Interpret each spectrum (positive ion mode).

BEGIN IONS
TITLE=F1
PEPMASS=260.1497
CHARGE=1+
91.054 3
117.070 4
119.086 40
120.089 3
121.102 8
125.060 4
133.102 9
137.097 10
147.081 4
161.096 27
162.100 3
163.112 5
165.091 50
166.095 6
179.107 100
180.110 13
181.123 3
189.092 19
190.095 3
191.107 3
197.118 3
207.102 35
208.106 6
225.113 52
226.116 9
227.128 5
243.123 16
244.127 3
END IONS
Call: Ion formula C12H22NO5+; adduct and structure open. RT 158 s.
Peaks:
- 119.086 = C9H11+
- 121.102 = C9H13+
- 125.060 = C7H9O2+
- 133.102 = C10H13+
- 137.097 = C9H13O+
- 147.081 = C10H11O+
- 161.096 = C11H13O+
- 163.112 = C11H15O+
- 165.091 = C10H13O2+
- 179.107 = C11H15O2+
- 189.092 = C12H13O2+
- 207.102 = C12H15O3+
- 225.113 = C12H17O4+
- 243.123 = C12H19O5+

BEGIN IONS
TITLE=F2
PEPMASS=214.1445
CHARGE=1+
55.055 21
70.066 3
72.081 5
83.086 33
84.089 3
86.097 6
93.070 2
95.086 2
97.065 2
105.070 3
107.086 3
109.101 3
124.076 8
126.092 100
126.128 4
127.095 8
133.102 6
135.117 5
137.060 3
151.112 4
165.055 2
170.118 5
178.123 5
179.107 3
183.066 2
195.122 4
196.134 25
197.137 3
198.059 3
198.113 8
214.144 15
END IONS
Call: Ion formula C11H20NO3+; adduct and structure open. RT 161 s.
Peaks:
- 55.055 = C4H7+
- 72.081 = C4H10N+
- 83.086 = C6H11+
- 86.097 = C5H12N+
- 124.076 = C7H10NO+
- 126.092 = C7H12NO+
- 133.102 = C10H13+
- 135.117 = C10H15+
- 170.118 = C9H16NO2+
- 178.123 = C11H16NO+
- 196.134 = C11H18NO2+
- 198.113 = C10H16NO3+
- 214.144 = C11H20NO3+ precursor

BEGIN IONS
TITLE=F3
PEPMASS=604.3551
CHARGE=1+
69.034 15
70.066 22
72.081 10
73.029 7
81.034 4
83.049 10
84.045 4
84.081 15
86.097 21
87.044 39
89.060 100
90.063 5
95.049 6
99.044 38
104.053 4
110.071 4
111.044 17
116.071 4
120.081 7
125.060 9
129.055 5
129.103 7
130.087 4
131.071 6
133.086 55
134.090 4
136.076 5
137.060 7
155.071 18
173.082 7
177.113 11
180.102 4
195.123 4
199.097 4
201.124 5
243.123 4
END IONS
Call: Ion formula C26H54NO14+; adduct and structure open. RT 163 s.
Peaks:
- 69.034 = C4H5O+
- 73.029 = C3H5O2+
- 83.049 = C5H7O+
- 87.044 = C4H7O2+
- 89.060 = C4H9O2+
- 95.049 = C6H7O+
- 99.044 = C5H7O2+
- 111.044 = C6H7O2+
- 125.060 = C7H9O2+
- 129.055 = C6H9O3+
- 131.071 = C6H11O3+
- 133.086 = C6H13O3+
- 137.060 = C8H9O2+
- 155.071 = C8H11O3+
- 173.082 = C8H13O4+
- 177.113 = C8H17O4+
- 180.102 = C10H14NO2+
- 199.097 = C10H15O4+
- 243.123 = C12H19O5+

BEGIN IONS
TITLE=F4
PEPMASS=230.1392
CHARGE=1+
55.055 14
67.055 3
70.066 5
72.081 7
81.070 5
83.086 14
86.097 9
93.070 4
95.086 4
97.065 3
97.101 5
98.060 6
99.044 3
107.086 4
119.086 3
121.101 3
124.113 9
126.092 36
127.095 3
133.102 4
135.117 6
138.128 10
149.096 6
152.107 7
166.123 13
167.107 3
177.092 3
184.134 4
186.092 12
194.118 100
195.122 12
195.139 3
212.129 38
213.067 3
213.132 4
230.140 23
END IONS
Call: Ion C11H20NO4+, likely [M+H]+ of C11H19NO4; structure open. RT 164 s.
Peaks:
- 55.055 = C4H7+
- 70.066 = C4H8N+
- 72.081 = C4H10N+
- 81.070 = C6H9+
- 83.086 = C6H11+
- 86.097 = C5H12N+
- 93.070 = C7H9+
- 95.086 = C7H11+
- 97.101 = C7H13+
- 98.060 = C5H8NO+
- 107.086 = C8H11+
- 124.113 = C8H14N+
- 126.092 = C7H12NO+
- 133.102 = C10H13+
- 135.117 = C10H15+
- 138.128 = C9H16N+
- 149.096 = C10H13O+
- 152.107 = C9H14NO+
- 166.123 = C10H16NO+
- 194.118 = C11H16NO2+
- 212.129 = C11H18NO3+
- 230.140 = C11H20NO4+ precursor

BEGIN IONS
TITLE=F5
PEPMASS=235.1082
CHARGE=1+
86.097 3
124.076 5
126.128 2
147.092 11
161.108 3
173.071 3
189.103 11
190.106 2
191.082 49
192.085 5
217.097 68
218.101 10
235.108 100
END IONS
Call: Ion formula C12H15N2O3+; adduct and structure open. RT 165 s.
Peaks:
- 124.076 = C7H10NO+
- 147.092 = C9H11N2+
- 161.108 = C10H13N2+
- 189.103 = C11H13N2O+
- 191.082 = C10H11N2O2+
- 217.097 = C12H13N2O2+
- 235.108 = C12H15N2O3+ precursor

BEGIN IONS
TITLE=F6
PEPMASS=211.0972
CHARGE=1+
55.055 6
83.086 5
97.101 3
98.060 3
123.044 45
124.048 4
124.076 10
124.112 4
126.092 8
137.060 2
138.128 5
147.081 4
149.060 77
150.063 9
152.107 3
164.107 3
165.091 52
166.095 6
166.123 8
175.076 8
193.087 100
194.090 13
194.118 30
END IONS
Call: Ion C11H15O4+, likely [M+H]+ of C11H14O4; structure open. RT 165 s.
Structure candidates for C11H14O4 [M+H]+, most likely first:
- O=C(O)CCCCc1cc(O)cc(O)c1 (0.42)
- 5-34DiHydroxyPhenylValeric acid, O=C(O)CCCCc1ccc(O)c(O)c1 (0.08)
- something else (0.50)
Peaks:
- 55.055 = C4H7+
- 83.086 = C6H11+
- 123.044 = C7H7O2+
- 149.060 = C9H9O2+
- 165.091 = C10H13O2+
- 175.076 = C11H11O2+
- 193.087 = C11H13O3+

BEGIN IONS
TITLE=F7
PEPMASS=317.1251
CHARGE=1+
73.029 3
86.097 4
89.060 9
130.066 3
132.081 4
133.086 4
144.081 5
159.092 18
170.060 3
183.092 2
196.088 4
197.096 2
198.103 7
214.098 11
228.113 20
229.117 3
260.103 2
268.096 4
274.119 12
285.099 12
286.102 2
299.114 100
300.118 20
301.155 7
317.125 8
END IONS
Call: Ion C15H17N4O4+, likely [M+H]+ of C15H16N4O4; structure open. Class: Pteridines and derivatives. RT 169 s.
Peaks:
- 144.081 = C10H10N+
- 159.092 = C10H11N2+
- 198.103 = C12H12N3+
- 214.098 = C12H12N3O+
- 228.113 = C13H14N3O+
- 274.119 = C14H16N3O3+
- 285.099 = C14H13N4O3+
- 299.114 = C15H15N4O3+
- 317.125 = C15H17N4O4+ precursor

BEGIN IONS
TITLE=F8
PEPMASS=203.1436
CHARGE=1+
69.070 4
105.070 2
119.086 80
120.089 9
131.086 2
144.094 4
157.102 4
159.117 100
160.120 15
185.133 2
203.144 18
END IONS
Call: Ion formula C14H19O+; adduct and structure open. RT 169 s.
Peaks:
- 119.086 = C9H11+
- 157.102 = C12H13+
- 159.117 = C12H15+
- 203.144 = C14H19O+ precursor

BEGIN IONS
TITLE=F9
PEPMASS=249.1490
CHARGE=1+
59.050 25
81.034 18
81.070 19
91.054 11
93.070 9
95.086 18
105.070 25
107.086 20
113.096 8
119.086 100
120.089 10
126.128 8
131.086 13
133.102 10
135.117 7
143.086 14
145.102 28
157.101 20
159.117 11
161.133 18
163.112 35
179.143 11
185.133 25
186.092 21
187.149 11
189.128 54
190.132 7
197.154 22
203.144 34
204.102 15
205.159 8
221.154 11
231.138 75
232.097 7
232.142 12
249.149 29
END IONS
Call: Ion formula C15H21O3+; adduct and structure open. RT 170 s.
Peaks:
- 59.050 = C3H7O+
- 81.034 = C5H5O+
- 81.070 = C6H9+
- 91.054 = C7H7+
- 93.070 = C7H9+
- 95.086 = C7H11+
- 105.070 = C8H9+
- 107.086 = C8H11+
- 113.096 = C7H13O+
- 119.086 = C9H11+
- 131.086 = C10H11+
- 133.102 = C10H13+
- 135.117 = C10H15+
- 143.086 = C11H11+
- 145.102 = C11H13+
- 157.101 = C12H13+
- 159.117 = C12H15+
- 161.133 = C12H17+
- 163.112 = C11H15O+
- 179.143 = C12H19O+
- 185.133 = C14H17+
- 187.149 = C14H19+
- 189.128 = C13H17O+
- 203.144 = C14H19O+
- 205.159 = C14H21O+
- 221.154 = C14H21O2+
- 231.138 = C15H19O2+
- 249.149 = C15H21O3+ precursor

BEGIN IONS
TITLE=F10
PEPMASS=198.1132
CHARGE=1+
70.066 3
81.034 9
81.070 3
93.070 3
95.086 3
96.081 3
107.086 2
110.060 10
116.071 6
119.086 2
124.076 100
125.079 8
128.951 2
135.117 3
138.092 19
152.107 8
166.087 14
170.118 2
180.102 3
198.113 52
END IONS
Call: Ion formula C10H16NO3+; adduct and structure open. May be an in-source fragment. RT 171 s.
Peaks:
- 81.034 = C5H5O+
- 110.060 = C6H8NO+
- 116.071 = C5H10NO2+
- 124.076 = C7H10NO+
- 138.092 = C8H12NO+
- 152.107 = C9H14NO+
- 166.087 = C9H12NO2+
- 198.113 = C10H16NO3+ precursor

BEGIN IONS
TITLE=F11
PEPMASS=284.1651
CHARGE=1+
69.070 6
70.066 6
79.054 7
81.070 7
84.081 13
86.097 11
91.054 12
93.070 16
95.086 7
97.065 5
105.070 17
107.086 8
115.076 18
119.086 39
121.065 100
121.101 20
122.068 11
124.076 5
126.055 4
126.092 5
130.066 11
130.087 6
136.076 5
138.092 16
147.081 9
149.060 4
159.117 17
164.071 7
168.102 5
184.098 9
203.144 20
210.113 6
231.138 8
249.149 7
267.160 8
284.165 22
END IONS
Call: Lipid FA 10:4 amide of tyramine (C18H21NO2, [M+H]+), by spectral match. The chain is known only by its carbons and double bonds. Class: N-acyl amide. RT 172 s.
Peaks:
- 69.070 = C5H9+
- 70.066 = C4H8N+
- 79.054 = C6H7+
- 81.070 = C6H9+
- 84.081 = C5H10N+
- 86.097 = C5H12N+
- 91.054 = C7H7+
- 93.070 = C7H9+
- 95.086 = C7H11+
- 97.065 = C6H9O+
- 105.070 = C8H9+
- 107.086 = C8H11+
- 115.076 = C6H11O2+
- 119.086 = C9H11+
- 121.065 = C8H9O+
- 121.101 = C9H13+
- 124.076 = C7H10NO+
- 126.055 = C6H8NO2+
- 126.092 = C7H12NO+
- 130.066 = C9H8N+
- 130.087 = C6H12NO2+
- 136.076 = C8H10NO+
- 138.092 = C8H12NO+
- 147.081 = C10H11O+
- 149.060 = C9H9O2+
- 159.117 = C12H15+
- 164.071 = C9H10NO2+
- 168.102 = C9H14NO2+
- 203.144 = C14H19O+
- 231.138 = C15H19O2+
- 284.165 = C18H22NO2+ precursor

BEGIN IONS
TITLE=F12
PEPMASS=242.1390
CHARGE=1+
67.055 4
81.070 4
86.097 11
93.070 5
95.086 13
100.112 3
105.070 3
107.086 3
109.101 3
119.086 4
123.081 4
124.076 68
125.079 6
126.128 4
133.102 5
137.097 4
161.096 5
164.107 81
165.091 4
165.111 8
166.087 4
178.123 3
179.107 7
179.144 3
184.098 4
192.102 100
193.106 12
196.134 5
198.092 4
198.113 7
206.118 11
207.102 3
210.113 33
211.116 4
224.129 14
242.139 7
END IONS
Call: Ion C12H20NO4+, likely [M+H]+ of C12H19NO4; structure open. RT 172 s.
Peaks:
- 67.055 = C5H7+
- 86.097 = C5H12N+
- 93.070 = C7H9+
- 95.086 = C7H11+
- 119.086 = C9H11+
- 123.081 = C8H11O+
- 124.076 = C7H10NO+
- 133.102 = C10H13+
- 161.096 = C11H13O+
- 164.107 = C10H14NO+
- 165.091 = C10H13O2+
- 179.107 = C11H15O2+
- 184.098 = C9H14NO3+
- 192.102 = C11H14NO2+
- 196.134 = C11H18NO2+
- 198.113 = C10H16NO3+
- 206.118 = C12H16NO2+
- 210.113 = C11H16NO3+
- 224.129 = C12H18NO3+
- 242.139 = C12H20NO4+ precursor

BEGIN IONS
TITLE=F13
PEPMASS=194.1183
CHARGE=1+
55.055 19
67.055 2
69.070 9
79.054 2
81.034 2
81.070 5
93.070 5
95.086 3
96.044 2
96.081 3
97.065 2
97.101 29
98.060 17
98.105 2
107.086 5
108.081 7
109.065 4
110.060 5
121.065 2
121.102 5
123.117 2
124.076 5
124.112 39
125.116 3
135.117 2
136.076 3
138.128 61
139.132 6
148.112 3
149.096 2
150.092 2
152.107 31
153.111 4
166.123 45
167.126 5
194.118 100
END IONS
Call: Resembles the [M+H-H2O]+ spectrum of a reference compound (CC1(C)C2CCC1(C(=O)O)C(=O)C2, m/z 165.0910); the precursor differs by +CH3N. Ion formula C11H16NO2+. The formula is firmer than the structure. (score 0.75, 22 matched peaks). RT 172 s.
Peaks:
- 55.055 = C4H7+
- 67.055 = C5H7+
- 69.070 = C5H9+
- 79.054 = C6H7+
- 81.034 = C5H5O+
- 81.070 = C6H9+
- 93.070 = C7H9+
- 95.086 = C7H11+
- 96.081 = C6H10N+
- 97.065 = C6H9O+
- 97.101 = C7H13+
- 98.060 = C5H8NO+
- 107.086 = C8H11+
- 108.081 = C7H10N+
- 109.065 = C7H9O+
- 110.060 = C6H8NO+
- 121.065 = C8H9O+
- 121.102 = C9H13+
- 124.076 = C7H10NO+
- 124.112 = C8H14N+
- 136.076 = C8H10NO+
- 138.128 = C9H16N+
- 148.112 = C10H14N+
- 150.092 = C9H12NO+
- 152.107 = C9H14NO+
- 166.123 = C10H16NO+
- 194.118 = C11H16NO2+ precursor

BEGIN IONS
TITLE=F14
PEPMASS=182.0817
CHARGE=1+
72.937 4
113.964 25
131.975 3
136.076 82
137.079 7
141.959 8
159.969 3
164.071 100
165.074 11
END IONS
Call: Ion C9H12NO3+, likely [M+H]+ of C9H11NO3; structure open. RT 173 s.
Peaks:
- 136.076 = C8H10NO+
- 164.071 = C9H10NO2+

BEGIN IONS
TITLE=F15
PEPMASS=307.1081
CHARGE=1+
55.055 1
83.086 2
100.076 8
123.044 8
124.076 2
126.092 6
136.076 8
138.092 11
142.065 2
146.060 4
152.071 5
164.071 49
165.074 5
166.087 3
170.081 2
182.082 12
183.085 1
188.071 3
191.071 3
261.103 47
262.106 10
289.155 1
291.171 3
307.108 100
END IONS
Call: Best ion formula, uncertain: C18H15N2O3+. RT 175 s.
Peaks:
- 123.044 = C7H7O2+
- 136.076 = C8H10NO+
- 146.060 = C9H8NO+
- 152.071 = C8H10NO2+
- 164.071 = C9H10NO2+
- 188.071 = C11H10NO2+
- 191.071 = C11H11O3+
- 261.103 = C17H13N2O+
- 307.108 = C18H15N2O3+ precursor

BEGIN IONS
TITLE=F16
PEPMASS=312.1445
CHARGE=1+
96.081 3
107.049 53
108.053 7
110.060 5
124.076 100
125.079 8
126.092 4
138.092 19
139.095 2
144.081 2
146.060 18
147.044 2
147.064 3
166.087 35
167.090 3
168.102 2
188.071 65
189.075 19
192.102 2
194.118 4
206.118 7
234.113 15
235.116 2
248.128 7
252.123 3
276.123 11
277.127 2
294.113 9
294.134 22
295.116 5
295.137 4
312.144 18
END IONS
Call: Ion formula C15H22NO6+; adduct and structure open. RT 177 s.
Peaks:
- 107.049 = C7H7O+
- 110.060 = C6H8NO+
- 124.076 = C7H10NO+
- 138.092 = C8H12NO+
- 146.060 = C9H8NO+
- 166.087 = C9H12NO2+
- 206.118 = C12H16NO2+
- 234.113 = C13H16NO3+
- 248.128 = C14H18NO3+
- 276.123 = C15H18NO4+
- 294.134 = C15H20NO5+
- 312.144 = C15H22NO6+ precursor

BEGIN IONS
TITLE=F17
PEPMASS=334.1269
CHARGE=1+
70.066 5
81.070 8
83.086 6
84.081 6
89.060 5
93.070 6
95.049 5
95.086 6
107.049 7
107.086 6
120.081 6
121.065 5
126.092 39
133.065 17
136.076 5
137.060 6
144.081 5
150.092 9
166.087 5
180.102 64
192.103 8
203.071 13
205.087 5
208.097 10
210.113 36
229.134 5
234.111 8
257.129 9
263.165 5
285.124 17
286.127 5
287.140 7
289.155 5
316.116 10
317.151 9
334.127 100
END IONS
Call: Ion formula C15H21NNaO6+; adduct and structure open. Another ion of the same compound would help confirm this. RT 179 s.
Peaks:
- 70.066 = C4H8N+
- 81.070 = C6H9+
- 83.086 = C6H11+
- 84.081 = C5H10N+
- 89.060 = C4H9O2+
- 93.070 = C7H9+
- 95.049 = C6H7O+
- 95.086 = C7H11+
- 107.049 = C7H7O+
- 107.086 = C8H11+
- 120.081 = C8H10N+
- 121.065 = C8H9O+
- 126.092 = C7H12NO+
- 133.065 = C9H9O+
- 136.076 = C8H10NO+
- 137.060 = C8H9O2+
- 144.081 = C10H10N+
- 150.092 = C9H12NO+
- 166.087 = C9H12NO2+
- 180.102 = C10H14NO2+
- 192.103 = C11H14NO2+
- 203.071 = C12H11O3+
- 205.087 = C12H13O3+
- 208.097 = C11H14NO3+
- 210.113 = C11H16NO3+
- 234.111 = C11H17NNaO3+
- 316.116 = C15H19NNaO5+
- 334.127 = C15H21NNaO6+ precursor

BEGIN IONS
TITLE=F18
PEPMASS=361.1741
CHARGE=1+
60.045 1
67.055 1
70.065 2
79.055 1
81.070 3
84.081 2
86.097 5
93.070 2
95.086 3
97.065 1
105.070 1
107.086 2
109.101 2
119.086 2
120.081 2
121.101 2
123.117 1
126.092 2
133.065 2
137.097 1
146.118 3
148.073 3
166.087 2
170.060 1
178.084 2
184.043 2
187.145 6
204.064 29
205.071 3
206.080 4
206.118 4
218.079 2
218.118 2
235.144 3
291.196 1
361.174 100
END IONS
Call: Ion formula C17H26N2NaO5+; adduct and structure open. Another ion of the same compound would help confirm this. RT 182 s.
Peaks:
- 60.045 = C2H6NO+
- 67.055 = C5H7+
- 70.065 = C4H8N+
- 79.055 = C6H7+
- 81.070 = C6H9+
- 84.081 = C5H10N+
- 86.097 = C5H12N+
- 93.070 = C7H9+
- 95.086 = C7H11+
- 97.065 = C6H9O+
- 105.070 = C8H9+
- 107.086 = C8H11+
- 109.101 = C8H13+
- 119.086 = C9H11+
- 120.081 = C8H10N+
- 121.101 = C9H13+
- 123.117 = C9H15+
- 126.092 = C7H12NO+
- 133.065 = C9H9O+
- 137.097 = C9H13O+
- 146.118 = C7H16NO2+
- 148.073 = C7H11NNaO+
- 166.087 = C9H12NO2+
- 170.060 = C11H8NO+
- 178.084 = C8H13NNaO2+
- 187.145 = C9H19N2O2+
- 204.064 = C9H11NNaO3+
- 205.071 = C9H12NNaO3+•
- 206.080 = C9H13NNaO3+
- 206.118 = C12H16NO2+
- 218.079 = C10H13NNaO3+
- 218.118 = C13H16NO2+
- 235.144 = C13H19N2O2+
- 361.174 = C17H26N2NaO5+ precursor

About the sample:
Organism or sample type: Homo sapiens
Acquired on: Q Exactive
Extract: methanol-water (1:1)
Treatment: omnivore diet
Material: feces
Method: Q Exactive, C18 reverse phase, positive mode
Material form: lyophilized
Project: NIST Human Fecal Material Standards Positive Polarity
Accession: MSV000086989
